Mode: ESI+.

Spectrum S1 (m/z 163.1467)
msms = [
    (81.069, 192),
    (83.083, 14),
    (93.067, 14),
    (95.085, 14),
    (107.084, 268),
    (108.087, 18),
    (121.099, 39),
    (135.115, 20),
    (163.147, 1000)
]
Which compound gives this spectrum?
Fragment formulas: 135.115 C10H15+, 121.099 C9H13+, 107.084 C8H11+, 81.069 C6H9+. Composition C12H19+; not identified further. Confidence 1.00. It comes off at 480 s.

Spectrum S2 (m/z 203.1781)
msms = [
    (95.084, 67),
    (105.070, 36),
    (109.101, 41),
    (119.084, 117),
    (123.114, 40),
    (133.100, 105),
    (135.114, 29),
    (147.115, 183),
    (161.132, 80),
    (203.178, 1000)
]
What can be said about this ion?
Fragment formulas: 161.132 C12H17+, 147.115 C11H15+, 133.100 C10H13+, 119.084 C9H11+, 109.101 C8H13+, 95.084 C7H11+. Composition C15H23+; not identified further. Confidence 1.00. It comes off at 482 s.

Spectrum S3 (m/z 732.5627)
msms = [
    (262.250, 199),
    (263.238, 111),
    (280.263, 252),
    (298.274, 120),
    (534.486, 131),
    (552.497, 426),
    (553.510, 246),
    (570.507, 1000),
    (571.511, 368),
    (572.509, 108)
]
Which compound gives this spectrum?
Peaks explained: 570.507 C34H68NO5+, 553.510 C35H69O4+, 552.497 C34H66NO4+, 534.486 C34H64NO3+, 280.263 C18H34NO+, 262.250 C18H32N+. Likely formula C40H77NO10 ([M+H]+, ion C40H78NO10+). Confidence 0.95. It comes off at 677 s.

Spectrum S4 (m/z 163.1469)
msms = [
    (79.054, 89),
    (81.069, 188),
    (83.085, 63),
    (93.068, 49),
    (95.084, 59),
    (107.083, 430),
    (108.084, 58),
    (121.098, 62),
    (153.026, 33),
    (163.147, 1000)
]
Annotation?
Assigned ions: 107.083 C8H11+, 81.069 C6H9+. Composition C12H19+; not identified further. Confidence 1.00. It comes off at 478 s.

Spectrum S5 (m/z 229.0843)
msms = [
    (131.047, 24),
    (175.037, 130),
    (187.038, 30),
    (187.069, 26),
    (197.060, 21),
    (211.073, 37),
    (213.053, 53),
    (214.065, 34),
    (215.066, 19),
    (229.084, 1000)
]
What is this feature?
Peaks explained: 213.053 C13H9O3+, 211.073 C14H11O2+, 197.060 C13H9O2+, 187.038 C11H7O3+, 175.037 C10H7O3+, 131.047 C9H7O+. Likely formula C14H12O3 ([M+H]+, ion C14H13O3+). Confidence 0.93. It comes off at 423 s.
Chance of each structure for C14H12O3 [M+H]+: Seselin, CC1(C)C=Cc2c(ccc3ccc(=O)oc23)O1: 19% | Xanthyletin, CC1(C)C=Cc2cc3ccc(=O)oc3cc2O1: 11% | not listed: 70%

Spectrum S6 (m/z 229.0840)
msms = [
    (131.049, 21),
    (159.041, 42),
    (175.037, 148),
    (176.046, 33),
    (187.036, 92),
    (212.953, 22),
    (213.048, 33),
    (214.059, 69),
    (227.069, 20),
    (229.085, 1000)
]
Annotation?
Peaks explained: 187.036 C11H7O3+, 175.037 C10H7O3+. Likely formula C14H12O3 ([M+H]+, ion C14H13O3+). Confidence 0.92. It comes off at 432 s.
Chance of each structure for C14H12O3 [M+H]+: Seselin, CC1(C)C=Cc2c(ccc3ccc(=O)oc23)O1: 18% | Xanthyletin, CC1(C)C=Cc2cc3ccc(=O)oc3cc2O1: 11% | not listed: 71%

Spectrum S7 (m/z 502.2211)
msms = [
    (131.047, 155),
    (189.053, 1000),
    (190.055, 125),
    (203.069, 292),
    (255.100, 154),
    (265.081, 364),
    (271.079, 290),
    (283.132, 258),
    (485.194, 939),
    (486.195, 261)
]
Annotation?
Fragment formulas: 485.194 C30H29O6+, 189.053 C11H9O3+. Likely formula C30H28O6 ([M+NH4]+, ion C30H32NO6+). Confidence 0.99. It comes off at 468 s.

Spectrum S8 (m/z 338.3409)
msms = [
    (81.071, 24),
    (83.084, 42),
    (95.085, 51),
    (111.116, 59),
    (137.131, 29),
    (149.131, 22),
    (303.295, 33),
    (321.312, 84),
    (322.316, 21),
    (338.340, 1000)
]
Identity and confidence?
Peaks explained: 321.312 C22H41O+, 111.116 C8H15+. Composition C22H44NO+; not identified further. Confidence 0.99. It comes off at 681 s.

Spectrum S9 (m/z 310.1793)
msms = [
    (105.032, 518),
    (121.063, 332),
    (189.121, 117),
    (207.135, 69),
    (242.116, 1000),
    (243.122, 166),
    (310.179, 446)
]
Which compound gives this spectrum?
Assigned ions: 242.116 C15H16NO2+, 207.135 C13H19O2+, 121.063 C8H9O+, 105.032 C7H5O+. Composition C20H24NO2+; not identified further. Confidence 1.00. It comes off at 396 s.

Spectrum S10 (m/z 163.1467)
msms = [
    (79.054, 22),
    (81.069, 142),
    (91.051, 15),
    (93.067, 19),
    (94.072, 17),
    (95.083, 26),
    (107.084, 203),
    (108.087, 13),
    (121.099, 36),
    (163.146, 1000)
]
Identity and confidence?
Peaks explained: 107.084 C8H11+, 81.069 C6H9+. Composition C12H19+; not identified further. Confidence 1.00. It comes off at 479 s.

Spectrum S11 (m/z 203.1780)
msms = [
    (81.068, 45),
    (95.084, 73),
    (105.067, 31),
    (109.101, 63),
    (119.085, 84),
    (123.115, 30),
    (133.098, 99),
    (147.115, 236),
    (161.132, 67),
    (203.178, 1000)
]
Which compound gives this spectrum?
Peaks explained: 147.115 C11H15+, 119.085 C9H11+. Composition C15H23+; not identified further. Confidence 1.00. It comes off at 479 s.

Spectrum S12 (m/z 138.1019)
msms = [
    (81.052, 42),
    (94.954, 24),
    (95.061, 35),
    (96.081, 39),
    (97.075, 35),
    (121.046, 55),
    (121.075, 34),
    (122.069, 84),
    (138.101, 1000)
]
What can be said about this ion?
Peaks explained: 122.069 C6H8N3+, 97.075 C5H9N2+, 96.081 C6H10N+, 95.061 C5H7N2+. Composition C7H12N3+; not identified further. Confidence 0.91. It comes off at 874 s.

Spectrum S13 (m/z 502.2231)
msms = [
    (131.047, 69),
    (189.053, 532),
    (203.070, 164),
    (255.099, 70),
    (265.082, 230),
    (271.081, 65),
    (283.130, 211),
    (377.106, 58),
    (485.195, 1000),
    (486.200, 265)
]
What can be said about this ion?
Fragments: 485.195 C30H29O6+, 189.053 C11H9O3+. Likely formula C30H28O6 ([M+NH4]+, ion C30H32NO6+). Confidence 0.99. It comes off at 470 s.

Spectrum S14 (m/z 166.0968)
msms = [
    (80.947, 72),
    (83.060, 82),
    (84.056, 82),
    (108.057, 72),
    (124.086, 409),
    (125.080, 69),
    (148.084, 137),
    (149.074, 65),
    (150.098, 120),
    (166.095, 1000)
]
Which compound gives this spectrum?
Peaks explained: 148.084 C8H10N3+, 124.086 C6H10N3+, 84.056 C3H6N3+, 83.060 C4H7N2+. Likely formula C8H11N3O ([M+H]+, ion C8H12N3O+). Confidence 0.92. It comes off at 788 s.

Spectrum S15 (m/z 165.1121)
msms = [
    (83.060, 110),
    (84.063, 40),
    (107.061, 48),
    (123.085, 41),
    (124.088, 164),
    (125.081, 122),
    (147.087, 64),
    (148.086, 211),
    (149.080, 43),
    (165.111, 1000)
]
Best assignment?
Fragments: 148.086 C8H10N3+, 125.081 C5H9N4+, 83.060 C4H7N2+. Composition C8H13N4+; not identified further. Confidence 1.00. It comes off at 875 s.

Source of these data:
Organism or sample type: Citrus sinensis
Mass spectrometer: maXis 4G
Preparation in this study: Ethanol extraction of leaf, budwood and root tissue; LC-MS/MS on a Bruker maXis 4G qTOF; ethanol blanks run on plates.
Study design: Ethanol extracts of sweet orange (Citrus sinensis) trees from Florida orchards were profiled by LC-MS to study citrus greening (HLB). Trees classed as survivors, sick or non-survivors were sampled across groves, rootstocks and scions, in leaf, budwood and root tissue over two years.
Disease rating: 3.5
Genotype: rootstock Cleopatra Mandarin
Strain: Temple scion
Material: Budwood
Setting: orchard grove
Extract: ethanol
Title: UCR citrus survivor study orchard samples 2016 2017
